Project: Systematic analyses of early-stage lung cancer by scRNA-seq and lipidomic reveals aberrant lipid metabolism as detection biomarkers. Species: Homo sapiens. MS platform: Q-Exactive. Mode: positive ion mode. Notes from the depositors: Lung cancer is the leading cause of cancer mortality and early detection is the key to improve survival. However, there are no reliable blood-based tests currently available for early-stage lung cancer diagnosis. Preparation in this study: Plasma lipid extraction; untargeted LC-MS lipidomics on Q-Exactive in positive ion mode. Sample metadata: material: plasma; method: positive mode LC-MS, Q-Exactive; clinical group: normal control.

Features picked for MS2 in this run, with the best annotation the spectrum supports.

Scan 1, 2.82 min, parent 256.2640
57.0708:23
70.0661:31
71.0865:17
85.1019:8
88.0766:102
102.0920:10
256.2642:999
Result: Assigned ions: 88.0766 C4H10NO+, 70.0661 C4H8N+, 57.0708 C4H9+. C16H33NO, seen as [M+H]+. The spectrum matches 4-Dodecylmorpholine, CCCCCCCCCCCCN1CCOCC1 (MSI level 2). Chain, branch and double-bond positions are not determined.

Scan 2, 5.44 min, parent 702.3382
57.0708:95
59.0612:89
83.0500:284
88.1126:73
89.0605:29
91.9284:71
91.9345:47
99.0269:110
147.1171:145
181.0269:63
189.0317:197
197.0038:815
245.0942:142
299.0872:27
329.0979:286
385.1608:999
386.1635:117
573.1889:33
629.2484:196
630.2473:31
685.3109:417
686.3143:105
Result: Formula only (level 4): C38H42F3N7O3, [M+H]+.

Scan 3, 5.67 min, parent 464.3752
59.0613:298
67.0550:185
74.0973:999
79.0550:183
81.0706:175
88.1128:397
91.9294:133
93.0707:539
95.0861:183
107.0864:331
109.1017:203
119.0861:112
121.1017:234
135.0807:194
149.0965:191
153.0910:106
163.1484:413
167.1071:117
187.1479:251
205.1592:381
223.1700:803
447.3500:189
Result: Tentative composition C28H50NO4+. Confidence 0.55.

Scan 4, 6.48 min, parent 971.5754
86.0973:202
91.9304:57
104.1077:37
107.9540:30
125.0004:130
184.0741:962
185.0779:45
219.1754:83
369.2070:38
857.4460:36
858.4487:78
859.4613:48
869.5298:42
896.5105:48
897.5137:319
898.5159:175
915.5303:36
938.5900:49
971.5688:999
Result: Unassigned.

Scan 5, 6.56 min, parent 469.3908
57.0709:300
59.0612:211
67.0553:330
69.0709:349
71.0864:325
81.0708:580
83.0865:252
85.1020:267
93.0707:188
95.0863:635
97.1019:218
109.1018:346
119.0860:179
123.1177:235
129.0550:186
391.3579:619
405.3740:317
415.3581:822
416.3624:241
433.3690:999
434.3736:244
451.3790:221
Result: Fragments: 433.3690 C28H49O3+, 415.3581 C28H47O2+, 391.3579 C26H47O2+, 95.0863 C7H11+, 81.0708 C6H9+, 69.0709 C5H9+. C28H53O5+ fits the precursor and fragments; [M+H]+ of C28H52O5. Structure not assigned.

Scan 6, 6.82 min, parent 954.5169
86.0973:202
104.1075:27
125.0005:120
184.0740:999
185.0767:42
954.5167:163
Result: Not annotated.

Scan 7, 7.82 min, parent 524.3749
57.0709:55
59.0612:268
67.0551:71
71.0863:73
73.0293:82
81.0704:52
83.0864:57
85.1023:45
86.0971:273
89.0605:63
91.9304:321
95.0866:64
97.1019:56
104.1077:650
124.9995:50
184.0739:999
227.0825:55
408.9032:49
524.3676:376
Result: Main product ions: 104.1077 C5H14NO+, 86.0971 C5H12N+. Composition C26H55NO7P+; not identified further. Likely class: Glycerophospholipids. Confidence 1.00.

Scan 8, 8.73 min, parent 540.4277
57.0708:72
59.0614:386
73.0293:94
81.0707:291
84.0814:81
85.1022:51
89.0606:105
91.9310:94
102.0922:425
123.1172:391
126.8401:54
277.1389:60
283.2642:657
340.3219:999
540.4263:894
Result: Ion C31H58NO6+, likely [M+H]+ of C31H57NO6; structure open. Likely class: Fatty Acyls. Confidence 0.93.
Candidates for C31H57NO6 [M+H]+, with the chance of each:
  CCCCCCCCCCCCCCCC(=O)OCCN1C(C)(C)CC(OC(=O)CCC(=O)O)CC1(C)C (in silico) (0.23)
  none of these (0.77)

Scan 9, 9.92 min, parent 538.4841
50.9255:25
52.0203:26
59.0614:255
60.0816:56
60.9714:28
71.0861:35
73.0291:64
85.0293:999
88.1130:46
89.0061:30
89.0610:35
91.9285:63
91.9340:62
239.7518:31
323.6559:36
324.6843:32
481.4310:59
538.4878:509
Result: Composition C33H64NO4+; not identified further. Likely class: Fatty Acyls. Confidence 0.99.

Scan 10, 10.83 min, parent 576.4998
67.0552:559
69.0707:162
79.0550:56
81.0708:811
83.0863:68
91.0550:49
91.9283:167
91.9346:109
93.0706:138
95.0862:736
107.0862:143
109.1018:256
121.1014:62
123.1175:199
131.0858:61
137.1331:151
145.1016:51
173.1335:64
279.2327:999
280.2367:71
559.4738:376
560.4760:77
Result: Peaks explained: 279.2327 C18H31O2+, 95.0862 C7H11+, 81.0708 C6H9+. Ion C36H66NO4+, likely [M+NH4]+ of C36H62O4; structure open. Confidence 0.80.
Candidates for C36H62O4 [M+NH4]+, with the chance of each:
  CCCCCC=CCC=CCCCCCCCC(=O)OC(C=CC=CCCCCCCCC(=O)O)CCCCC (0.07)
  CCCCCC=CCC=CCCCCCCCC(=O)OC(CCCCCCC=CCC=CCCCCC)C(=O)O (0.06)
  none of these (0.87)

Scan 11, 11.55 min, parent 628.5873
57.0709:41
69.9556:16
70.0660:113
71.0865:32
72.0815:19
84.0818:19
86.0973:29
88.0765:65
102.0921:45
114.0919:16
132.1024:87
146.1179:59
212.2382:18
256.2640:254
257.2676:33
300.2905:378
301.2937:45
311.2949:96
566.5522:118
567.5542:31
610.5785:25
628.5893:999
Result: Peaks explained: 566.5522 C36H72NO3+, 311.2949 C20H39O2+, 300.2905 C18H38NO2+, 256.2640 C16H34NO+, 132.1024 C6H14NO2+, 70.0660 C4H8N+. Precursor ion composition C38H78NO5+; no structure assigned.

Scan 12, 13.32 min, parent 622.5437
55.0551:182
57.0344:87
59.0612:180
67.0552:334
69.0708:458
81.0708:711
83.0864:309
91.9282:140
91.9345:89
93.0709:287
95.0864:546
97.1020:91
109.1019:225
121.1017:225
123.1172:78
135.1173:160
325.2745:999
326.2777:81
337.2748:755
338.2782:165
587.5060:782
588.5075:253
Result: Fragments are those of a diacylglycerol. Mass fits DG 17:1_18:2, C38H68O5, as [M+NH4]+.

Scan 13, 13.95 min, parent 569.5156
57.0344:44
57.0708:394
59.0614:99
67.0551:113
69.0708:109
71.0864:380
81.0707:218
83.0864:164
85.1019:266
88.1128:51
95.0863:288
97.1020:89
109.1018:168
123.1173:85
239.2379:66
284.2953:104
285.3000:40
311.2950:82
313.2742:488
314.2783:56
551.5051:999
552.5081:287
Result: Fragments: 551.5051 C35H67O4+, 313.2742 C19H37O3+, 57.0708 C4H9+. Ion C35H69O5+, likely [M+H]+ of C35H68O5; structure open. Likely class: Glycerolipids. Confidence 0.96.

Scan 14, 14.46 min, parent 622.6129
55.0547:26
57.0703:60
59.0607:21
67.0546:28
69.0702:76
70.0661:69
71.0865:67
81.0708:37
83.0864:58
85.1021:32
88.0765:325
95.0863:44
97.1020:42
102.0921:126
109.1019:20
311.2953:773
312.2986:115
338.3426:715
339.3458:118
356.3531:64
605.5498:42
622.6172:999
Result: Composition C40H80NO3+; not identified further. Likely class: Fatty Acyls. Confidence 1.00.

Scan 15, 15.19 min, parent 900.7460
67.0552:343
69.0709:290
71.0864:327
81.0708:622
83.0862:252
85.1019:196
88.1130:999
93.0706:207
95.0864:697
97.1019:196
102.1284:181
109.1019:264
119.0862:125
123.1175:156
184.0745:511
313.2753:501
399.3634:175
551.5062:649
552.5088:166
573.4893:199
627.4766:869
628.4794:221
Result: Lipid: PC 44:1 (C52H102NO8P, [M+H]+).

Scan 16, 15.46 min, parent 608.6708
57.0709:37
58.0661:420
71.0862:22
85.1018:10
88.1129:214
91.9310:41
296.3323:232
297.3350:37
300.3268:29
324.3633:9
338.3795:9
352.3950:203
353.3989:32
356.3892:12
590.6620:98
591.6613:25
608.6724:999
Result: Peaks explained: 296.3323 C20H42N+, 88.1129 C5H14N+, 58.0661 C3H8N+. Ion C41H86NO+, likely [M]+ of C41H86NO; structure open. Confidence 0.80.
Candidates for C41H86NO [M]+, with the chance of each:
  CCCCCCCCCCCCCCCCCCCCCC[N+](C)(O)CCCCCCCCCCCCCCCCCC (in silico) (0.12)
  CCCCCCCCCCCCCCCCCC[N+](C)(CCCC)CC(O)CCCCCCCCCCCCCCCC (in silico) (0.05)
  none of these (0.83)
